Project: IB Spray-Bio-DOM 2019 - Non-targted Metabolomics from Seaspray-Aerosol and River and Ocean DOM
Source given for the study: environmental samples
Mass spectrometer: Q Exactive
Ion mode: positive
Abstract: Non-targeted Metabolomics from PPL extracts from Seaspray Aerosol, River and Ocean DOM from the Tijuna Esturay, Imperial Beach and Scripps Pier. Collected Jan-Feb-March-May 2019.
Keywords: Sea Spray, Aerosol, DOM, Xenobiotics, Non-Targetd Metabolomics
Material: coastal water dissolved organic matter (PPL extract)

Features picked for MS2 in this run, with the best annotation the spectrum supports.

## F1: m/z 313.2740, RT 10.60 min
81.0702=23 "C6H9+"
83.0858=16 "C6H11+"
85.1015=23 "C6H13+"
91.0544=7 "C7H7+"
95.0857=36 "C7H11+"
97.1013=10 "C7H13+"
109.1014=20 "C8H13+"
121.1014=8 "C9H13+"
123.1171=11 "C9H15+"
313.2743=100 "C19H37O3+ precursor"
Annotation: Ion formula C19H37O3+; adduct and structure open. Estimated probability 1.00.

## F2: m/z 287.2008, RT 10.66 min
117.0701=27 "C9H9+"
123.0807=76 "C8H11O+"
131.0858=32 "C10H11+"
145.1015=27 "C11H13+"
159.1171=25 "C12H15+"
171.1171=28 "C13H15+"
213.1641=56 "C16H21+"
227.1794=23 "C17H23+"
255.1751=28 "C18H23O+"
287.2010=100 "C19H27O2+ precursor"
Annotation: Ion formula C19H27O2+; adduct and structure open. Estimated probability 1.00.

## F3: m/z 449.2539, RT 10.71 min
83.0857=6 "C6H11+"
93.0701=7 "C7H9+"
97.0650=5 "C6H9O+"
111.0806=62 "C7H11O+"
139.0756=48 "C8H11O2+"
181.0498=8 "C9H9O4+"
191.1070=5 "C12H15O2+"
209.1175=37 "C12H17O3+"
237.1126=100 "C13H17O4+"
293.1752=36 "C17H25O4+"
Annotation: Ion formula C25H37O7+; adduct and structure open. Estimated probability 0.97.

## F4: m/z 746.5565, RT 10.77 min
86.0966=5 "C5H12N+"
104.1072=100 "C5H14NO+"
132.1022=22 "C6H14NO2+"
178.1078=3
184.0736=8
714.4936=2
746.5586=75 "C44H76NO8+ precursor"
Annotation: Likely formula C44H75NO8 ([M+H]+, ion C44H76NO8+). Estimated probability 0.99.

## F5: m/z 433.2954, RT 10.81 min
81.0702=18 "C6H9+"
83.0494=26 "C5H7O+"
95.0857=24 "C7H11+"
97.0651=17 "C6H9O+"
107.0857=17 "C8H11+"
109.1015=21 "C8H13+"
125.0599=19 "C7H9O2+"
135.1170=17 "C10H15+"
143.0706=100 "C7H11O3+"
433.2954=30 "C26H41O5+ precursor"
Annotation: Ion formula C26H41O5+; adduct and structure open. Estimated probability 1.00.

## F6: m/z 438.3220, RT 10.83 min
85.1014=48 "C6H13+"
89.0599=100
95.0857=45 "C7H11+"
103.0392=57 "C4H7O3+"
103.0756=46 "C5H11O2+"
133.0862=70
239.1492=43
402.3011=41 "C25H40NO3+"
420.3116=99 "C25H42NO4+"
438.3239=56 "C25H44NO5+ precursor"
Annotation: Ion formula C25H44NO5+; adduct and structure open. Estimated probability 0.97.

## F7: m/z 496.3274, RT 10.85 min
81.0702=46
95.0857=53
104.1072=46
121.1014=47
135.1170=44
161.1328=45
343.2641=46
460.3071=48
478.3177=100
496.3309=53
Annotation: No annotation.

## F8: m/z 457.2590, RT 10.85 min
117.0548=3 "C5H9O3+"
125.0236=3 "C6H5O3+"
153.0914=2 "C9H13O2+"
181.0862=8 "C10H13O3+"
237.1482=2 "C14H21O3+"
247.1327=3 "C15H19O3+"
397.2379=14 "C25H33O4+"
401.2358=5
439.2483=38 "C27H35O5+"
457.2577=100 "C27H37O6+ precursor"
Annotation: Ion formula C27H37O6+; adduct and structure open. Estimated probability 0.97.

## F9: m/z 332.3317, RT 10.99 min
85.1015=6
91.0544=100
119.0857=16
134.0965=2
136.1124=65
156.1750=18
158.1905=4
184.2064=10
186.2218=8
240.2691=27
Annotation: No confident match or formula.

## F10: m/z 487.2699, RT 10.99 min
95.0857=7 "C7H11+"
107.0858=6 "C8H11+"
109.1015=9 "C8H13+"
117.0548=14 "C5H9O3+"
269.0816=10 "C16H13O4+"
311.0917=16
381.2070=9 "C24H29O4+"
423.2168=32 "C26H31O5+"
441.2611=7
455.2430=100 "C27H35O6+"
Annotation: Ion formula C28H39O7+; adduct and structure open. Estimated probability 0.91.

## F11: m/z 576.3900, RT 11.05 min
79.0546=5 "C6H7+"
91.0545=6 "C7H7+"
104.1071=5
175.1121=20 "C12H15O+"
209.1175=8 "C12H17O3+"
219.1748=6 "C15H23O+"
231.1748=16 "C16H23O+"
237.1125=16 "C13H17O4+"
293.1754=11 "C17H25O4+"
576.3910=100 "C33H54NO7+ precursor"
Annotation: Ion formula C33H54NO7+; adduct and structure open. Estimated probability 0.98.

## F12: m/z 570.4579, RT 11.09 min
85.1014=17 "C6H13+"
89.0599=100 "C4H9O2+"
97.1012=6 "C7H13+"
133.0862=55 "C6H13O3+"
149.1328=8 "C11H17+"
177.1126=19 "C8H17O4+"
245.1754=7 "C13H25O4+"
271.2640=7 "C17H35O2+"
281.2119=10 "C17H29O3+"
553.4326=10 "C29H61O9+"
Annotation: Likely formula C29H60O9 ([M+NH4]+, ion C29H64NO9+). Estimated probability 0.95.
Possible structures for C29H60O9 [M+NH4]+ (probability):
  0.30 CCCCCCCCCCCCCOCCOCCOCCOCCOCCOCCOCCOCCO
  0.07 CC(C)CCCCCCCCCCOCCOCCOCCOCCOCCOCCOCCOCCO
  0.63 none of these

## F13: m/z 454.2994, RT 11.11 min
79.0546=34 "C6H7+"
81.0702=54 "C6H9+"
91.0544=37 "C7H7+"
93.0702=47 "C7H9+"
95.0858=37 "C7H11+"
107.0858=46 "C8H11+"
109.1015=43 "C8H13+"
119.0856=34 "C9H11+"
131.0859=32 "C10H11+"
405.2468=100 "C24H37O3S+"
Annotation: Tentative composition C25H44NO4S+. Estimated probability 0.80.

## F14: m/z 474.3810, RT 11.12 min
81.0702=5 "C6H9+"
95.0493=8 "C6H7O+"
95.0857=4 "C7H11+"
109.1014=43 "C8H13+"
137.0598=4 "C8H9O2+"
169.0862=11 "C9H13O3+"
236.1496=8 "C10H22NO5+"
289.1206=9
371.1988=4
474.3798=100 "C26H52NO6+ precursor"
Annotation: Lipid: LDGTS 16:0 (C26H51NO6, [M+H]+).

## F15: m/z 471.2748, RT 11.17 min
397.2379=16 "C25H33O4+"
439.2484=56 "C27H35O5+"
471.2746=100 "C28H39O6+ precursor"
Annotation: Tentative composition C28H39O6+. Estimated probability 0.59.

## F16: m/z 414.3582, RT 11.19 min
81.0701=5 "C6H9+"
83.0858=17 "C6H11+"
95.0857=7 "C7H11+"
97.1014=20 "C7H13+"
102.0552=11 "C4H8NO2+"
104.0708=100 "C4H10NO2+"
111.1170=10 "C8H15+"
125.1327=4
293.2843=9 "C20H37O+"
396.3475=12 "C24H46NO3+"
Annotation: Ion formula C24H48NO4+; adduct and structure open. Estimated probability 1.00.

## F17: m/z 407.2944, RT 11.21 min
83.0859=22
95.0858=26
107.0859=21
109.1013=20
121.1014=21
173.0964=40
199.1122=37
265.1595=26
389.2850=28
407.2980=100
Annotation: Unassigned.

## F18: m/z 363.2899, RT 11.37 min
95.0857=5 "C7H11+"
133.1014=5 "C10H13+"
135.1170=5 "C10H15+"
147.1170=5 "C11H15+"
163.1121=6 "C11H15O+"
175.1481=5 "C13H19+"
191.1434=5 "C13H19O+"
303.2690=16 "C21H35O+"
331.2639=100 "C22H35O2+"
363.2936=5 "C23H39O3+ precursor"
Annotation: Ion formula C23H39O3+; adduct and structure open. Estimated probability 1.00.

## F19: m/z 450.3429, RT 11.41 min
81.0702=41 "C6H9+"
85.1014=40 "C6H13+"
95.0857=71 "C7H11+"
103.0391=46 "C4H7O3+"
109.1014=45 "C8H13+"
145.0498=100 "C6H9O4+"
163.0604=42 "C6H11O5+"
239.2374=87 "C16H31O+"
341.2694=68 "C20H37O4+"
401.2905=68 "C22H41O6+"
Annotation: Likely formula C23H44O7 ([M+NH4]+, ion C23H48NO7+). Estimated probability 0.99.

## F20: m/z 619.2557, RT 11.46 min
483.2185=12
501.2294=8
511.2131=7
515.2454=10 "C33H31N4O2+"
527.2086=9 "C33H27N4O3+"
543.2406=8 "C34H31N4O3+"
546.2271=10
559.2363=6
587.2301=20 "C35H31N4O5+"
619.2561=100 "C36H35N4O6+ precursor"
Annotation: Likely formula C36H34N4O6 ([M+H]+, ion C36H35N4O6+). Estimated probability 0.95.

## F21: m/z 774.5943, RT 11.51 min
85.1014=18 "C6H13+"
87.0442=9 "C4H7O2+"
89.0599=100 "C4H9O2+"
97.1015=7 "C7H13+"
104.1072=24
117.0916=10 "C6H13O2+"
133.0862=57 "C6H13O3+"
177.1125=20 "C8H17O4+"
184.0732=8
774.5886=28 "C39H84NO13+ precursor"
Annotation: Ion formula C39H84NO13+; adduct and structure open. Estimated probability 0.99.

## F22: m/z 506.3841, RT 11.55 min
81.0702=16 "C6H9+"
109.1014=100 "C8H13+"
119.0858=22 "C9H11+"
127.1119=85 "C8H15O+"
157.0864=34 "C8H13O3+"
159.1172=13 "C12H15+"
187.1486=14 "C14H19+"
211.1696=14 "C13H23O2+"
291.1960=57 "C18H27O3+"
471.3468=15 "C30H47O4+"
Annotation: Ion formula C30H52NO5+; adduct and structure open. Estimated probability 1.00.

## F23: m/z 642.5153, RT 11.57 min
83.0857=7 "C6H11+"
85.1014=17 "C6H13+"
89.0599=100 "C4H9O2+"
97.1014=8 "C7H13+"
117.0913=7 "C6H13O2+"
133.0861=55 "C6H13O3+"
177.1123=19 "C8H17O4+"
236.1500=7
432.3725=7
625.4858=7
Annotation: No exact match. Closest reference: Polidocanol, CCCCCCCCCCCCOCCOCCOCCOCCOCCOCCOCCOCCOCCO ([M+NH4]+ 600.4681), shifted by +42.0470 (+C3H6). Ion C33H72NO10+, neutral C33H68O10. Treat the relationship as a lead only.

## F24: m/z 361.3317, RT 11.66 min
85.1014=19 "C6H13+"
89.0599=100
91.0544=35 "C7H7+"
92.0578=14
122.9785=8
133.0862=17
151.0967=31 "C6H15O4+"
268.3000=8
269.3044=26
325.3666=7
Annotation: Likely formula C21H44O4 ([M+H]+, ion C21H45O4+). Estimated probability 0.95.
Possible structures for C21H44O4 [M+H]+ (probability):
  0.47 2-[2-(2-pentadecoxyethoxy)ethoxy]ethanol, CCCCCCCCCCCCCCCOCCOCCOCCO
  0.53 none of these

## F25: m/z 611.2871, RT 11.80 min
283.2637=6
284.2658=4
421.2407=7
451.2153=5
465.2308=8
503.2451=17
535.2713=17 "C33H35N4O3+"
567.2976=100 "C34H39N4O4+"
593.2770=9 "C35H37N4O5+"
611.2873=70 "C35H39N4O6+ precursor"
Annotation: Likely formula C35H38N4O6 ([M+H]+, ion C35H39N4O6+). Estimated probability 0.97.
Possible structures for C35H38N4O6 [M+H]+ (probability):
  0.19 CCC1c2cc3[nH]c4c(c3C)C(=O)C(C(=O)O)c4c3nc(cc4[nH]c(cc(n2)C1C)c(C(C)=O)c4C)C(C)C3CCC(=O)OC
  0.04 CCC1c2cc3[nH]c4c(c3C)C(=O)C(C(=O)OC)c4c3nc(cc4[nH]c(cc(n2)C1C)c(C(C)=O)c4C)C(C)C3CCC(=O)O
  0.77 none of these

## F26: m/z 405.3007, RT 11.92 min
81.0702=27 "C6H9+"
91.0545=21 "C7H7+"
93.0701=17 "C7H9+"
95.0858=23 "C7H11+"
163.1485=21 "C12H19+"
191.1069=33 "C12H15O2+"
203.1433=18 "C14H19O+"
259.1911=32 "C14H27O4+"
289.2169=100 "C19H29O2+"
373.2745=45 "C24H37O3+"
Annotation: Ion formula C25H41O4+; adduct and structure open. Estimated probability 0.97.

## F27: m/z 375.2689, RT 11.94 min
81.0701=14 "C6H9+"
83.0858=19 "C6H11+"
89.0599=15
91.0544=13 "C7H7+"
105.0701=20 "C8H9+"
171.0807=41 "C12H11O+"
185.0961=8 "C13H13O+"
221.0962=18 "C16H13O+"
263.1434=31 "C19H19O+"
375.2690=100 "C27H35O+ precursor"
Annotation: Precursor ion composition C27H35O+; no structure assigned.

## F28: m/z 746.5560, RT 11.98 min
86.0968=4 "C5H12N+"
104.1072=100 "C5H14NO+"
132.1022=21 "C6H14NO2+"
178.1079=2
746.5591=75 "C44H76NO8+ precursor"
Annotation: Likely formula C44H75NO8 ([M+H]+, ion C44H76NO8+). Estimated probability 0.99.

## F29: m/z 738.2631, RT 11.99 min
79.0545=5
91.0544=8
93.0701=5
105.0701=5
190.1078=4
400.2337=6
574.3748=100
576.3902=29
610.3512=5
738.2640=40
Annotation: No annotation.

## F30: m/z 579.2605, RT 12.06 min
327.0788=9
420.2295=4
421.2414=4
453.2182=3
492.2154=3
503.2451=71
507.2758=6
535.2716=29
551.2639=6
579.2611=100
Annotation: No confident match or formula.

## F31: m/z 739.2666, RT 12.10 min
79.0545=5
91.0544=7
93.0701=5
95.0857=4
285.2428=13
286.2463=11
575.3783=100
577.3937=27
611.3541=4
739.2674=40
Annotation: Unknown.

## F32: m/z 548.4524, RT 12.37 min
81.0702=8 "C6H9+"
83.0858=6 "C6H11+"
85.1014=6 "C6H13+"
95.0857=11 "C7H11+"
109.1015=36 "C8H13+"
173.1177=13 "C9H17O3+"
433.2398=9
461.2339=25
467.3741=100 "C28H51O5+"
520.2772=6
Annotation: Likely formula C30H58O7 ([M+NH4]+, ion C30H62NO7+). Estimated probability 0.93.

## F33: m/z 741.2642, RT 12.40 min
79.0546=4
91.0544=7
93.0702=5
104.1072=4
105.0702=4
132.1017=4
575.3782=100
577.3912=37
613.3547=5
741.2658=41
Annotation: No confident match or formula.

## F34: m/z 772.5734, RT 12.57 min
85.1014=5 "C6H13+"
86.0967=5 "C5H12N+"
89.0600=26
95.0857=3
97.1015=3
104.1072=100 "C5H14NO+"
132.1021=23 "C6H14NO2+"
133.0862=15
177.1128=5
772.5750=74 "C46H78NO8+ precursor"
Annotation: Tentative composition C46H78NO8+.

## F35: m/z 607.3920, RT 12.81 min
251.0478=4 "C12H12O4P+"
327.0789=54 "C18H16O4P+"
397.1573=42 "C23H26O4P+"
467.2358=55 "C28H36O4P+"
537.3140=100 "C33H46O4P+"
607.3922=11 "C38H56O4P+ precursor"
Annotation: Likely formula C38H55O4P ([M+H]+, ion C38H56O4P+). Estimated probability 0.96.
Possible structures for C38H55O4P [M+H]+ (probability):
  0.11 CCC(C)(C)c1ccc(OP(=O)(Oc2ccccc2)Oc2ccc(C(C)(C)CC)cc2C(C)(C)CC)c(C(C)(C)CC)c1 (in silico)
  0.05 CCC(C)(C)c1ccc(OP(=O)(Oc2ccc(C(C)(C)CC)cc2)Oc2ccc(C(C)(C)CC)cc2C(C)(C)CC)cc1 (in silico)
  0.84 none of these

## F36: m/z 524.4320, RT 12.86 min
76.0397=100 "C2H6NO2+"
83.0858=13 "C6H11+"
95.0857=12 "C7H11+"
109.1015=16 "C8H13+"
121.1016=23 "C9H13+"
135.1171=18 "C10H15+"
191.1795=14 "C14H23+"
209.1905=22 "C14H25O+"
284.2228=45 "C16H30NO3+"
298.2386=47 "C17H32NO3+"
Annotation: Ion formula C31H58NO5+; adduct and structure open. Estimated probability 1.00.

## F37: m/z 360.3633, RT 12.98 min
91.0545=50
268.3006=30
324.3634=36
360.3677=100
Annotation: No confident match or formula.

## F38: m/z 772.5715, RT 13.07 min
86.0968=6 "C5H12N+"
104.1072=100 "C5H14NO+"
132.1022=25 "C6H14NO2+"
178.1073=3
184.0738=2
772.5757=64 "C46H78NO8+ precursor"
Annotation: Tentative composition C46H78NO8+.
